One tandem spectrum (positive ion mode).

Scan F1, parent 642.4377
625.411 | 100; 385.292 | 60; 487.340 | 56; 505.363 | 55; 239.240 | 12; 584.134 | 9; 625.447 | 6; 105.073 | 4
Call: Level 4: C37H58F2N5S+. RT = 279 s.
Fragment ions: m/z 385.292 C26H41S+ | m/z 487.340 C34H47S+ | m/z 625.411 C37H55F2N4S+

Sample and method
Study design: Study of how chronic exercise training and an acute exercise session affect metabolic risk factors and adipose tissue in overweight adults. Adipose tissue was sampled before and one hour after a 1 h exercise session. Pooled plasma, lipid standards and experiment pools serve as controls.
Method: QTOF positive mode
Material: lipid standards
Run type: standard
Study: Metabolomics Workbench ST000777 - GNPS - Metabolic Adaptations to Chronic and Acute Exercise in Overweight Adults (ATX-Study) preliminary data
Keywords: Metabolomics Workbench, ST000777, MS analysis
